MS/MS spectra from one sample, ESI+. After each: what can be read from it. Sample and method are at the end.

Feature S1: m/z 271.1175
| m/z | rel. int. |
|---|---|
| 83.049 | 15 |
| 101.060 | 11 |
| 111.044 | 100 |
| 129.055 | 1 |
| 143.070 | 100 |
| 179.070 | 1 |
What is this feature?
Best ion formula, uncertain: C13H19O6+. (p = 0.68). Retention time: 9.6 min.
Peak formulas, by exact mass: 83.049: C5H7O+ (C8H12O5 lost); 101.060: C5H9O2+ (C8H10O4 lost); 111.044: C6H7O2+ (C7H12O4 lost); 143.070: C7H11O3+ (C6H8O3 lost)

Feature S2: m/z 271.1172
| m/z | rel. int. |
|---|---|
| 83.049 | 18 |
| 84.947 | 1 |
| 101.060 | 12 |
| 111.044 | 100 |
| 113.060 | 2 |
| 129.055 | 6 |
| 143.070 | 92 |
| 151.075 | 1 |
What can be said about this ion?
Best ion formula, uncertain: C13H19O6+. (p = 0.68). Retention time: 9.7 min.
Peak formulas, by exact mass: 83.049: C5H7O+ (C8H12O5 lost); 101.060: C5H9O2+ (C8H10O4 lost); 111.044: C6H7O2+ (C7H12O4 lost); 129.055: C6H9O3+ (C7H10O3 lost); 143.070: C7H11O3+ (C6H8O3 lost)

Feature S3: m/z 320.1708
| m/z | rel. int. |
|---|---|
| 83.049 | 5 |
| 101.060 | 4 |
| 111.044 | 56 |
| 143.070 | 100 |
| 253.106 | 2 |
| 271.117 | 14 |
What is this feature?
Composition C14H26NO7+; not identified further. (p = 1.00). Retention time: 9.6 min.
Peak formulas, by exact mass: 83.049: C5H7O+; 111.044: C6H7O2+; 143.070: C7H11O3+ (C7H15NO4 lost); 271.117: C13H19O6+ (CH7NO lost)

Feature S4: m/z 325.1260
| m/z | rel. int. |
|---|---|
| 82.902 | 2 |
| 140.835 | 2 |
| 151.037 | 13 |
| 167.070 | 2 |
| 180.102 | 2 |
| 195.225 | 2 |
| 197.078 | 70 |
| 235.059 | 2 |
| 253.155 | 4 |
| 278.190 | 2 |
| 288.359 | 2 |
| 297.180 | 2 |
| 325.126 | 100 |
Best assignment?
Likely formula C14H22O7 ([M+Na]+, ion C14H22NaO7+). (p = 0.98). Retention time: 9.6 min.
Peak formulas, by exact mass: 151.037: C6H8NaO3+ (C8H14O4 lost); 197.078: C8H14NaO4+ (C6H8O3 lost); 325.126: precursor
Ranked candidates for C14H22O7 [M+Na]+: Hydrolyzed cordybislactone, CC(CCC(O)C=CC(=O)O)OC(=O)C=CC(O)C(C)O 0.06; CC(O)CCC(O)C=CC(=O)OC(C)C(O)C=CC(=O)O (in silico) 0.03; CC1CC(O)C(O)CCC(=O)OC(C)C(O)C=CC(=O)O1 (in silico) 0.03; other 0.88

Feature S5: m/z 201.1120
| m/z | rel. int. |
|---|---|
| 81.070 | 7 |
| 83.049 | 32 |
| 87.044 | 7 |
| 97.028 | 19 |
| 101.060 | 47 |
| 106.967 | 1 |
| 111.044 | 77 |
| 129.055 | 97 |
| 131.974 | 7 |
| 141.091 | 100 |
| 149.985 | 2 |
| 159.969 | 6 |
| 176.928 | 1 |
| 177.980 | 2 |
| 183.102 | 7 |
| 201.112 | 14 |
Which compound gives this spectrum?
Composition C10H17O4+; not identified further. (p = 0.99). Retention time: 9.5 min.
Peak formulas, by exact mass: 81.070: C6H9+ (C4H8O4 lost); 83.049: C5H7O+ (C5H10O3 lost); 87.044: C4H7O2+ (C6H10O2 lost); 97.028: C5H5O2+ (C5H12O2 lost); 101.060: C5H9O2+ (C5H8O2 lost); 111.044: C6H7O2+ (C4H10O2 lost); 129.055: C6H9O3+ (C4H8O lost); 141.091: C8H13O2+ (C2H4O2 lost); 183.102: C10H15O3+ (H2O lost); 201.112: precursor

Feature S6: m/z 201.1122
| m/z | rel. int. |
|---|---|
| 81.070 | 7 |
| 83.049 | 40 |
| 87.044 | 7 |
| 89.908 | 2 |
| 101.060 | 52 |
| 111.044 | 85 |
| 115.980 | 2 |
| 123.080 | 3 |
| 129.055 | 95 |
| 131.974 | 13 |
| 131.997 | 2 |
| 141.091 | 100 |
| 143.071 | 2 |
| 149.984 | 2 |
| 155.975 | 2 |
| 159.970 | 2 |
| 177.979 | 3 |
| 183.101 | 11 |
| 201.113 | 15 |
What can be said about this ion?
Composition C10H17O4+; not identified further. (p = 0.99). Retention time: 9.6 min.
Peak formulas, by exact mass: 81.070: C6H9+ (C4H8O4 lost); 83.049: C5H7O+ (C5H10O3 lost); 87.044: C4H7O2+ (C6H10O2 lost); 101.060: C5H9O2+ (C5H8O2 lost); 111.044: C6H7O2+ (C4H10O2 lost); 129.055: C6H9O3+ (C4H8O lost); 141.091: C8H13O2+ (C2H4O2 lost); 183.101: C10H15O3+ (H2O lost); 201.113: precursor

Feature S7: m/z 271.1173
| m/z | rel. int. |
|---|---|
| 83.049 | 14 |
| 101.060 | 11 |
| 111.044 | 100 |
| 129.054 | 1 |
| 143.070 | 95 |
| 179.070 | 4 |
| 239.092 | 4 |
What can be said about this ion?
Best ion formula, uncertain: C13H19O6+. (p = 0.68). Retention time: 9.5 min.
Peak formulas, by exact mass: 83.049: C5H7O+ (C8H12O5 lost); 101.060: C5H9O2+ (C8H10O4 lost); 111.044: C6H7O2+ (C7H12O4 lost); 143.070: C7H11O3+ (C6H8O3 lost); 239.092: C12H15O5+ (CH4O lost)

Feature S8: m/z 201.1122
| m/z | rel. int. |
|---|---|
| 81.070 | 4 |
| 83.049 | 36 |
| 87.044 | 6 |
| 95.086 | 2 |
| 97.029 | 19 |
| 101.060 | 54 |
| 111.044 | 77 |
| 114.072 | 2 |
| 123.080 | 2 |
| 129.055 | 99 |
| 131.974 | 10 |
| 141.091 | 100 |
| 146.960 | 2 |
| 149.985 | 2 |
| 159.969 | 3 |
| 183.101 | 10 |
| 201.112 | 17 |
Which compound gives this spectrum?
Composition C10H17O4+; not identified further. (p = 0.99). Retention time: 9.4 min.
Peak formulas, by exact mass: 83.049: C5H7O+ (C5H10O3 lost); 87.044: C4H7O2+ (C6H10O2 lost); 97.029: C5H5O2+ (C5H12O2 lost); 101.060: C5H9O2+ (C5H8O2 lost); 111.044: C6H7O2+ (C4H10O2 lost); 129.055: C6H9O3+ (C4H8O lost); 141.091: C8H13O2+ (C2H4O2 lost); 183.101: C10H15O3+ (H2O lost); 201.112: precursor

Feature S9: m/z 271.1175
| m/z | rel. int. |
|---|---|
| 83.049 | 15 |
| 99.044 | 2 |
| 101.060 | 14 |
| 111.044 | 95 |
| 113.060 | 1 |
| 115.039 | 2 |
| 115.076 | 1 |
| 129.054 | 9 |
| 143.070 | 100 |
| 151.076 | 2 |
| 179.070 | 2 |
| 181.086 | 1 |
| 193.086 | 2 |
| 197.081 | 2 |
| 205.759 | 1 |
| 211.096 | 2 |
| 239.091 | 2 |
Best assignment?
Best ion formula, uncertain: C13H19O6+. (p = 0.68). Retention time: 9.7 min.
Peak formulas, by exact mass: 83.049: C5H7O+ (C8H12O5 lost); 101.060: C5H9O2+ (C8H10O4 lost); 111.044: C6H7O2+ (C7H12O4 lost); 129.054: C6H9O3+ (C7H10O3 lost); 143.070: C7H11O3+ (C6H8O3 lost)

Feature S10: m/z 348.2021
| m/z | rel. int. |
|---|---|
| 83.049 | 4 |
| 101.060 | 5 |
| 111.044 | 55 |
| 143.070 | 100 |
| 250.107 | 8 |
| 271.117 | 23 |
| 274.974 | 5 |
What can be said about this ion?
Composition C16H30NO7+; not identified further. (p = 0.98). Retention time: 9.5 min.
Peak formulas, by exact mass: 83.049: C5H7O+; 101.060: C5H9O2+; 111.044: C6H7O2+; 143.070: C7H11O3+; 250.107: C13H16NO4+ (C3H14O3 lost); 271.117: C13H19O6+ (C3H11NO lost)

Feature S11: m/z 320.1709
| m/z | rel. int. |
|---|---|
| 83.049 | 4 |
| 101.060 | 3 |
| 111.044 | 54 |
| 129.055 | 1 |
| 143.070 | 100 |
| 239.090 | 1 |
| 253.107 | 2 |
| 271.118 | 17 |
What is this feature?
Composition C14H26NO7+; not identified further. (p = 1.00). Retention time: 9.6 min.
Peak formulas, by exact mass: 111.044: C6H7O2+; 143.070: C7H11O3+ (C7H15NO4 lost); 271.118: C13H19O6+ (CH7NO lost)

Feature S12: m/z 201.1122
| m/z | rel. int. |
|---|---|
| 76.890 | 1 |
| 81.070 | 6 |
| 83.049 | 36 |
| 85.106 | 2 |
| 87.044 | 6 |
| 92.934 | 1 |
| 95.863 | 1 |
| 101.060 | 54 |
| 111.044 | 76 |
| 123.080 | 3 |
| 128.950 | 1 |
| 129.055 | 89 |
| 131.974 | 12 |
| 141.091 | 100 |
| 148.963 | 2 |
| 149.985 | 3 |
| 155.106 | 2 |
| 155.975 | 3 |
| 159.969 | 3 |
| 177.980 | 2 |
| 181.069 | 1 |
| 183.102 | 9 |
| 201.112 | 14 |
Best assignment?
Composition C10H17O4+; not identified further. (p = 0.99). Retention time: 9.7 min.
Peak formulas, by exact mass: 81.070: C6H9+ (C4H8O4 lost); 83.049: C5H7O+ (C5H10O3 lost); 87.044: C4H7O2+ (C6H10O2 lost); 101.060: C5H9O2+ (C5H8O2 lost); 111.044: C6H7O2+ (C4H10O2 lost); 129.055: C6H9O3+ (C4H8O lost); 141.091: C8H13O2+ (C2H4O2 lost); 183.102: C10H15O3+ (H2O lost); 201.112: precursor

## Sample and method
Organism or sample type: Serratia plymuthica
Acquired on: Q-Exactive
Study design: Interaction between the fungus Fusarium culmorum and the bacterium Serratia plymuthica grown on PDA agar plates. Extracts from the interaction zone are compared with the monocultures and the medium alone using untargeted metabolomics.
Preparation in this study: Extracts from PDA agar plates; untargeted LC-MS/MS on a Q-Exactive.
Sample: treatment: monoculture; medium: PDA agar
Data set: Fusarium - Serratia Interaction
